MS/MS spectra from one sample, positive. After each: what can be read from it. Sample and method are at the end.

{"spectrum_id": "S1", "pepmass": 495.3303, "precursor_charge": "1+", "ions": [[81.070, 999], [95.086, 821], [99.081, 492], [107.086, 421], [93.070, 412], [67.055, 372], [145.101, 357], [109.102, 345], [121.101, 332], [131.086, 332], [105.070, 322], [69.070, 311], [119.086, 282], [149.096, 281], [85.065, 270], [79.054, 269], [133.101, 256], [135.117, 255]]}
Level 3: related to the [M+H]+ ion of carbenoxolone, CC1(C(=O)O)CCC2(C)CCC3(C)C(=CC(=O)C4C5(C)CCC(OC(=O)CCC(=O)O)C(C)(C)C5CCC43C)C2C1, with -C6H4 (-76.0313 Da). (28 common, 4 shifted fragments) That gives C28H46O7 ([M+H]+). The formula is firmer than the structure. RT 286 s.
Fragment ions: 67.055 C5H7+ | 69.070 C5H9+ | 79.054 C6H7+ | 81.070 C6H9+ | 85.065 C5H9O+ | 93.070 C7H9+ | 95.086 C7H11+ | 99.081 C6H11O+ | 105.070 C8H9+ | 107.086 C8H11+ | 109.102 C8H13+ | 119.086 C9H11+ | 121.101 C9H13+ | 131.086 C10H11+ | 133.101 C10H13+ | 135.117 C10H15+ | 145.101 C11H13+ | 149.096 C10H13O+

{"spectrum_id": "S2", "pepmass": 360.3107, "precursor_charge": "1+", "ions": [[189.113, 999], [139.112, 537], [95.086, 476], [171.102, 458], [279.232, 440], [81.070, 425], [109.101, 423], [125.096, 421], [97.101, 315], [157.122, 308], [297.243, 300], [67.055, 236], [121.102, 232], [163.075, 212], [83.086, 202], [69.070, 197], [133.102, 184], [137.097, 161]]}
C20H42NO4+; most likely C20H38O4 as [M+NH4]+. No structure assigned. RT 288 s.
Fragment ions: 67.055 C5H7+ | 69.070 C5H9+ | 81.070 C6H9+ | 83.086 C6H11+ | 95.086 C7H11+ | 97.101 C7H13+ | 109.101 C8H13+ | 121.102 C9H13+ | 125.096 C8H13O+ | 133.102 C10H13+ | 137.097 C9H13O+ | 139.112 C9H15O+ | 157.122 C9H17O2+ | 171.102 C9H15O3+ | 189.113 C9H17O4+ | 279.232 C18H31O2+ loss of C2H11NO2 | 297.243 C18H33O3+ loss of C2H9NO

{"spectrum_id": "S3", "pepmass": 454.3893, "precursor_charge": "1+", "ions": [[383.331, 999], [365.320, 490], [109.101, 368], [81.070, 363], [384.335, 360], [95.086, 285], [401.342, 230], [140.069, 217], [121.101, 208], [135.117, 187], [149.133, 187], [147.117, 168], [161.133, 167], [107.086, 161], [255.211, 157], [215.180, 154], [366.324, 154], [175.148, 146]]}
C27H52NO4+; most likely C27H48O4 as [M+NH4]+. No structure assigned. Class: Steroids and steroid derivatives. RT 300 s.
Fragment ions: 81.070 C6H9+ | 95.086 C7H11+ | 107.086 C8H11+ | 109.101 C8H13+ | 121.101 C9H13+ | 135.117 C10H15+ | 147.117 C11H15+ | 149.133 C11H17+ | 161.133 C12H17+ | 175.148 C13H19+ | 215.180 C16H23+ | 365.320 C27H41+ loss of H11NO4 | 383.331 C27H43O+ loss of H9NO3 | 401.342 C27H45O2+ loss of 2 H2O + NH3

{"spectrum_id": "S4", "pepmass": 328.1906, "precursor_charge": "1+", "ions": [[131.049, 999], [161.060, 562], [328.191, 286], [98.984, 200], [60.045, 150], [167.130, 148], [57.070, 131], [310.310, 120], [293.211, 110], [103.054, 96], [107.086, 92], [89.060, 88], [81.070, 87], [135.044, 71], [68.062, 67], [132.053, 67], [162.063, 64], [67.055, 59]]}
Composition C20H26NO3+; not identified further. RT 314 s.
Fragment ions: 57.070 C4H9+ | 60.045 C2H6NO+ | 67.055 C5H7+ | 81.070 C6H9+ | 103.054 C8H7+ | 107.086 C8H11+ | 131.049 C9H7O+ | 135.044 C8H7O2+ | 161.060 C10H9O2+ | 328.191 precursor

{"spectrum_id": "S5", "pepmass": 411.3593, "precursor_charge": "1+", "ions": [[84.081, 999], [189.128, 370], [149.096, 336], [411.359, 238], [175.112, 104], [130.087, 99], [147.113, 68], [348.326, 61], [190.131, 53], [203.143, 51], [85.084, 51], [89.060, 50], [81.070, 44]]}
Tentative: FA 18:1 amide of lysine (C24H46N2O3, [M+H]+). Belongs to N-acyl amide. RT 316 s.
Fragment ions: 81.070 C6H9+ | 84.081 C5H10N+ | 130.087 C6H12NO2+ | 147.113 C6H15N2O2+ | 149.096 C10H13O+ | 175.112 C12H15O+ | 189.128 C13H17O+ | 203.143 C14H19O+ | 411.359 precursor

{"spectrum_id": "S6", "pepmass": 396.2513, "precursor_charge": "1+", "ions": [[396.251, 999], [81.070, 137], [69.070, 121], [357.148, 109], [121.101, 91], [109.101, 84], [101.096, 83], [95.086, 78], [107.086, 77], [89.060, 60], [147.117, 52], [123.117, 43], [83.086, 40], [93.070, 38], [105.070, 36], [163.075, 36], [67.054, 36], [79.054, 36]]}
C23H35NNaO3+; most likely C23H35NO3 as [M+Na]+. No structure assigned. Class: Phenols. Another ion of the same compound would help confirm this. RT 320 s.
Fragment ions: 67.054 C5H7+ | 69.070 C5H9+ | 79.054 C6H7+ | 81.070 C6H9+ | 83.086 C6H11+ | 93.070 C7H9+ | 95.086 C7H11+ | 101.096 C6H13O+ | 105.070 C8H9+ | 107.086 C8H11+ | 109.101 C8H13+ | 121.101 C9H13+ | 123.117 C9H15+ | 147.117 C11H15+ | 163.075 C10H11O2+ | 396.251 precursor

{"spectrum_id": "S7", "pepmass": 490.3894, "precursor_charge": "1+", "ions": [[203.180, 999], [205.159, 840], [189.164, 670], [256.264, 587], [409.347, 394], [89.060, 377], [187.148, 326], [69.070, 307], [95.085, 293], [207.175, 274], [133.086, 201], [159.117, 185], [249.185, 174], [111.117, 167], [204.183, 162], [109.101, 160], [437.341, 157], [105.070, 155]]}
Composition C30H52NO4+; not identified further. RT 332 s.
Fragment ions: 69.070 C5H9+ | 95.085 C7H11+ | 105.070 C8H9+ | 109.101 C8H13+ | 111.117 C8H15+ | 159.117 C12H15+ | 187.148 C14H19+ | 189.164 C14H21+ | 203.180 C15H23+ | 205.159 C14H21O+ | 207.175 C14H23O+ | 249.185 C16H25O2+ | 256.264 C16H34NO+ | 409.347 C29H45O+ loss of CH7NO3 | 437.341 C30H45O2+ loss of 2 H2O + NH3

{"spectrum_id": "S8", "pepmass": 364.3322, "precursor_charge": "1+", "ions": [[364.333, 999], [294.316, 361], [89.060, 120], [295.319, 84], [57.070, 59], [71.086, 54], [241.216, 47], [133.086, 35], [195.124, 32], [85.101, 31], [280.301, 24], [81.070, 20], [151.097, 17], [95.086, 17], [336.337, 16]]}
Composition C22H42N3O+; not identified further. RT 353 s.
Fragment ions: 57.070 C4H9+ | 71.086 C5H11+ | 81.070 C6H9+ | 85.101 C6H13+ | 95.086 C7H11+ | 280.301 C19H38N+ loss of C3H4N2O | 294.316 C20H40N+ loss of C2H2N2O | 336.337 C21H42N3+ loss of CO | 364.333 precursor

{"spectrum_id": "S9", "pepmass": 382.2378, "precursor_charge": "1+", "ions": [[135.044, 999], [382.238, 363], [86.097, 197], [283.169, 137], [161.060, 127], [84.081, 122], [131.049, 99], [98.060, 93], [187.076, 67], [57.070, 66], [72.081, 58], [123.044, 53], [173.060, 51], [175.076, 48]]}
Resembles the [M+H]+ spectrum of guineensine (CC(C)CNC(=O)C=CC=CCCCCCCC=Cc1ccc2c(c1)OCO2, m/z 384.2533); the precursor differs by -H2. (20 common, 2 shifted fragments) Ion C24H32NO3+, neutral C24H31NO3. Reads as two fewer hydrogens (one more ring or double bond). Treat the relationship as a lead only. RT 368 s.
Fragment ions: 57.070 C4H9+ | 72.081 C4H10N+ | 84.081 C5H10N+ | 86.097 C5H12N+ | 123.044 C7H7O2+ | 131.049 C9H7O+ | 135.044 C8H7O2+ | 161.060 C10H9O2+ | 173.060 C11H9O2+ | 175.076 C11H11O2+ | 187.076 C12H11O2+ | 283.169 C19H23O2+ loss of C5H9NO | 382.238 precursor

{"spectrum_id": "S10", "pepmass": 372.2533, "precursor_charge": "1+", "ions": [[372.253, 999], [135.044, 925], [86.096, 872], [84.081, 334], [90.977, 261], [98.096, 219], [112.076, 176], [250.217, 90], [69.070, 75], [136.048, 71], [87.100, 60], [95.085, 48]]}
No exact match. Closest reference: Piperolein B, O=C(CCCCCCC=Cc1ccc2c(c1)OCO2)N1CCCCC1 ([M+H]+ 344.2220), shifted by +28.0313 (+C2H4). (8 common, 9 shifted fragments) That gives C23H33NO3 ([M+H]+). The link is tentative. RT 374 s.
Fragment ions: 69.070 C5H9+ | 84.081 C5H10N+ | 86.096 C5H12N+ | 95.085 C7H11+ | 98.096 C6H12N+ | 112.076 C6H10NO+ | 135.044 C8H7O2+ | 250.217 C16H28NO+ | 372.253 precursor

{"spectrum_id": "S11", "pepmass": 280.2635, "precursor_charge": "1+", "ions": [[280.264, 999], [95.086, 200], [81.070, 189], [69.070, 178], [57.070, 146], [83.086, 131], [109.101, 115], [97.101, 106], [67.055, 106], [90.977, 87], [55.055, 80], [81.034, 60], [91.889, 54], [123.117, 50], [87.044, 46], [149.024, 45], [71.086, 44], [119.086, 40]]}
Composition C18H34NO+; not identified further. RT 387 s.
Fragment ions: 55.055 C4H7+ | 57.070 C4H9+ | 67.055 C5H7+ | 69.070 C5H9+ | 71.086 C5H11+ | 81.034 C5H5O+ | 81.070 C6H9+ | 83.086 C6H11+ | 95.086 C7H11+ | 97.101 C7H13+ | 109.101 C8H13+ | 119.086 C9H11+ | 123.117 C9H15+ | 280.264 precursor

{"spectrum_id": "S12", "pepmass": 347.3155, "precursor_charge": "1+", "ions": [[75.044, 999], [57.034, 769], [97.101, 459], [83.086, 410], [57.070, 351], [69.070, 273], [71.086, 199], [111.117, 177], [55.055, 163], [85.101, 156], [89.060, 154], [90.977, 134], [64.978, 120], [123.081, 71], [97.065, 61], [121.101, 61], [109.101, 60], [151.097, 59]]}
C20H43O4+; most likely C20H42O4 as [M+H]+. No structure assigned. RT 393 s.
Fragment ions: 55.055 C4H7+ | 57.034 C3H5O+ | 57.070 C4H9+ | 69.070 C5H9+ | 71.086 C5H11+ | 75.044 C3H7O2+ | 83.086 C6H11+ | 85.101 C6H13+ | 97.065 C6H9O+ | 97.101 C7H13+ | 109.101 C8H13+ | 111.117 C8H15+ | 121.101 C9H13+ | 123.081 C8H11O+ | 151.097 C6H15O4+
Chance of each structure for C20H42O4 [M+H]+: 0.05 3-(2-hydroxyheptadecoxy)propane-1,2-diol, CCCCCCCCCCCCCCCC(O)COCC(O)CO | 0.05 1-O-(2R-methoxy-hexadecyl)-glycerol, CCCCCCCCCCCCCCC(COCC(O)CO)OC | 0.90 other

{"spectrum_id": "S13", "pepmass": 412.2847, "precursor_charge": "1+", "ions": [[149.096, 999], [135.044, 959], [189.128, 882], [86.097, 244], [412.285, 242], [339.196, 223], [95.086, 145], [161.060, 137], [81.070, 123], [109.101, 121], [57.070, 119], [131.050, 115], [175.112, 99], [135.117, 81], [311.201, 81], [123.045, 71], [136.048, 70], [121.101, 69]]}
Composition C26H38NO3+; not identified further. Class: Benzodioxoles. RT 398 s.
Fragment ions: 57.070 C4H9+ | 81.070 C6H9+ | 86.097 C5H12N+ | 95.086 C7H11+ | 109.101 C8H13+ | 121.101 C9H13+ | 123.045 C7H7O2+ | 131.050 C9H7O+ | 135.044 C8H7O2+ | 135.117 C10H15+ | 149.096 C10H13O+ | 161.060 C10H9O2+ | 175.112 C12H15O+ | 189.128 C13H17O+ | 311.201 C21H27O2+ | 339.196 C22H27O3+ loss of C4H11N | 412.285 precursor

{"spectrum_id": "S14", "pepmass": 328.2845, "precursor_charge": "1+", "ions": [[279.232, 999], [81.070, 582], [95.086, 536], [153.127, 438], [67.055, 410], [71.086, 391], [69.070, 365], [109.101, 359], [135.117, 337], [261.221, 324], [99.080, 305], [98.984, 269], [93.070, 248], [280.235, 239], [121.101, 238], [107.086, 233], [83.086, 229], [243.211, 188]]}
Composition C19H38NO3+; not identified further. RT 400 s.
Fragment ions: 67.055 C5H7+ | 69.070 C5H9+ | 71.086 C5H11+ | 81.070 C6H9+ | 83.086 C6H11+ | 93.070 C7H9+ | 95.086 C7H11+ | 99.080 C6H11O+ | 107.086 C8H11+ | 109.101 C8H13+ | 121.101 C9H13+ | 135.117 C10H15+ | 153.127 C10H17O+ | 243.211 C18H27+ loss of CH11NO3 | 261.221 C18H29O+ loss of CH9NO2 | 279.232 C18H31O2+ loss of CH7NO

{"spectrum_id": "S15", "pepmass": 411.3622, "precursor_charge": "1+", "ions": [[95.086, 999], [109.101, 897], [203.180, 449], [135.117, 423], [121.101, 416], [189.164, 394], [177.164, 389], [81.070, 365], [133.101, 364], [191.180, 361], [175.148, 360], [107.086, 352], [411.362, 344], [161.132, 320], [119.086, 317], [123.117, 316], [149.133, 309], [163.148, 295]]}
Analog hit: Ursolic acid | CC1CCC2(C(=O)O)CCC3(C)C(=CCC4C5(C)CCC(O)C(C)(C)C5CCC43C)C2C1C | [M+H-H2O]+ | delta -27.9949 | -CO. (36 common, 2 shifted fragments) That gives C29H47O+. The link is tentative. RT 407 s.
Fragment ions: 81.070 C6H9+ | 95.086 C7H11+ | 107.086 C8H11+ | 109.101 C8H13+ | 119.086 C9H11+ | 121.101 C9H13+ | 123.117 C9H15+ | 133.101 C10H13+ | 135.117 C10H15+ | 149.133 C11H17+ | 161.132 C12H17+ | 163.148 C12H19+ | 175.148 C13H19+ | 177.164 C13H21+ | 189.164 C14H21+ | 191.180 C14H23+ | 203.180 C15H23+ | 411.362 precursor

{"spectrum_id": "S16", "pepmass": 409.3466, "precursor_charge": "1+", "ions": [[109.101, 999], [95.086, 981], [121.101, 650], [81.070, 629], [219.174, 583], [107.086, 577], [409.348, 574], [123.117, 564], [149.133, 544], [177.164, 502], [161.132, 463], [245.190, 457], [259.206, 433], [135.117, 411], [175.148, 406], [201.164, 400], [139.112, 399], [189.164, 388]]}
Composition C29H45O+; not identified further. RT 413 s.
Fragment ions: 81.070 C6H9+ | 95.086 C7H11+ | 107.086 C8H11+ | 109.101 C8H13+ | 121.101 C9H13+ | 123.117 C9H15+ | 135.117 C10H15+ | 139.112 C9H15O+ | 149.133 C11H17+ | 161.132 C12H17+ | 175.148 C13H19+ | 177.164 C13H21+ | 189.164 C14H21+ | 201.164 C15H21+ | 219.174 C15H23O+ | 245.190 C17H25O+ | 259.206 C18H27O+ | 409.348 precursor

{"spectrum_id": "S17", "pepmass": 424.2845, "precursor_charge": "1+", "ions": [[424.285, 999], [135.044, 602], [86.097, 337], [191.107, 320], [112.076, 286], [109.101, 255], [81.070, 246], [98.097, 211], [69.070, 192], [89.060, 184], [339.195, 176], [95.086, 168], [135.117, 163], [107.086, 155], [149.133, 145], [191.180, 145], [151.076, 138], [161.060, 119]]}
C27H38NO3+; most likely C27H37NO3 as [M+H]+. No structure assigned. Class: Benzodioxoles. RT 414 s.
Fragment ions: 69.070 C5H9+ | 81.070 C6H9+ | 86.097 C5H12N+ | 95.086 C7H11+ | 98.097 C6H12N+ | 107.086 C8H11+ | 109.101 C8H13+ | 112.076 C6H10NO+ | 135.044 C8H7O2+ | 135.117 C10H15+ | 149.133 C11H17+ | 151.076 C9H11O2+ | 161.060 C10H9O2+ | 191.107 C12H15O2+ | 191.180 C14H23+ | 339.195 C22H27O3+ loss of C5H11N | 424.285 precursor
Chance of each structure for C27H37NO3 [M+H]+: 0.18 O=C(C=CC=CCCCCCCCCC=Cc1ccc2c(c1)OCO2)N1CCCCC1 (in silico) | 0.82 other

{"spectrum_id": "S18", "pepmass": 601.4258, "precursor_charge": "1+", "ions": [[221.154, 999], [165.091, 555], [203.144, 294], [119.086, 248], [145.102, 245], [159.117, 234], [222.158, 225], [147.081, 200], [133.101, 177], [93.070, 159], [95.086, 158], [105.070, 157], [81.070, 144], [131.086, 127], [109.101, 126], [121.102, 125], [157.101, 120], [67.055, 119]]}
Composition C40H57O4+; not identified further. Class: Prenol lipids. RT 425 s.
Fragment ions: 67.055 C5H7+ | 81.070 C6H9+ | 93.070 C7H9+ | 95.086 C7H11+ | 105.070 C8H9+ | 109.101 C8H13+ | 119.086 C9H11+ | 121.102 C9H13+ | 131.086 C10H11+ | 133.101 C10H13+ | 145.102 C11H13+ | 147.081 C10H11O+ | 157.101 C12H13+ | 159.117 C12H15+ | 165.091 C10H13O2+ | 203.144 C14H19O+ | 221.154 C14H21O2+

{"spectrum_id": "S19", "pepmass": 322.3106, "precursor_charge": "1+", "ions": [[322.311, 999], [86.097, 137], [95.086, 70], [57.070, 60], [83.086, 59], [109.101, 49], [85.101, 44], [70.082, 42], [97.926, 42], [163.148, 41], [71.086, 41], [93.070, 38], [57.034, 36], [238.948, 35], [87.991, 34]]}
Composition C21H40NO+; not identified further. RT 449 s.
Fragment ions: 57.034 C3H5O+ | 57.070 C4H9+ | 71.086 C5H11+ | 83.086 C6H11+ | 85.101 C6H13+ | 86.097 C5H12N+ | 93.070 C7H9+ | 95.086 C7H11+ | 109.101 C8H13+ | 163.148 C12H19+ | 322.311 precursor

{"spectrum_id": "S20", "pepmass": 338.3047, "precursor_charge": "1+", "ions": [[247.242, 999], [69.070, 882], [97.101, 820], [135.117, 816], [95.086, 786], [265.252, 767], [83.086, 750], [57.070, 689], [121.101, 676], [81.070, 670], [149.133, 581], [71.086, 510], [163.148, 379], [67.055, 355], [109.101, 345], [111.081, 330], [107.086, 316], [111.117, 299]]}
Composition C21H40NO2+; not identified further. RT 462 s.
Fragment ions: 57.070 C4H9+ | 67.055 C5H7+ | 69.070 C5H9+ | 71.086 C5H11+ | 81.070 C6H9+ | 83.086 C6H11+ | 95.086 C7H11+ | 97.101 C7H13+ | 107.086 C8H11+ | 109.101 C8H13+ | 111.081 C7H11O+ | 111.117 C8H15+ | 121.101 C9H13+ | 135.117 C10H15+ | 149.133 C11H17+ | 163.148 C12H19+ | 247.242 C18H31+ loss of C3H9NO2 | 265.252 C18H33O+ loss of C3H7NO

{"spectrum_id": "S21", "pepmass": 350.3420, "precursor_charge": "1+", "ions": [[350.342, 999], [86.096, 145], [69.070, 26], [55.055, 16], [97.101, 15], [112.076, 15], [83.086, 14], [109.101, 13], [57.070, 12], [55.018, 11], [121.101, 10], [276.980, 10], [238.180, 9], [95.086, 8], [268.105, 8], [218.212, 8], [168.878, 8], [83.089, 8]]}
Composition C23H44NO+; not identified further. RT 473 s.
Fragment ions: 55.018 C3H3O+ | 55.055 C4H7+ | 57.070 C4H9+ | 69.070 C5H9+ | 83.086 C6H11+ | 86.096 C5H12N+ | 95.086 C7H11+ | 97.101 C7H13+ | 109.101 C8H13+ | 112.076 C6H10NO+ | 121.101 C9H13+ | 350.342 precursor

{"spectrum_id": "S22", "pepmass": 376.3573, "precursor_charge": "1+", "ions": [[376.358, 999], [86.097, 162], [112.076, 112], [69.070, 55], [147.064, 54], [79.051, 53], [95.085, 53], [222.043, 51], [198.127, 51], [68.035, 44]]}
Composition C25H46NO+; not identified further. RT 476 s.
Fragment ions: 69.070 C5H9+ | 86.097 C5H12N+ | 95.085 C7H11+ | 112.076 C6H10NO+ | 376.358 precursor

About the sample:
Organism or sample type: Homo sapiens
Instrument: Q Exactive
Study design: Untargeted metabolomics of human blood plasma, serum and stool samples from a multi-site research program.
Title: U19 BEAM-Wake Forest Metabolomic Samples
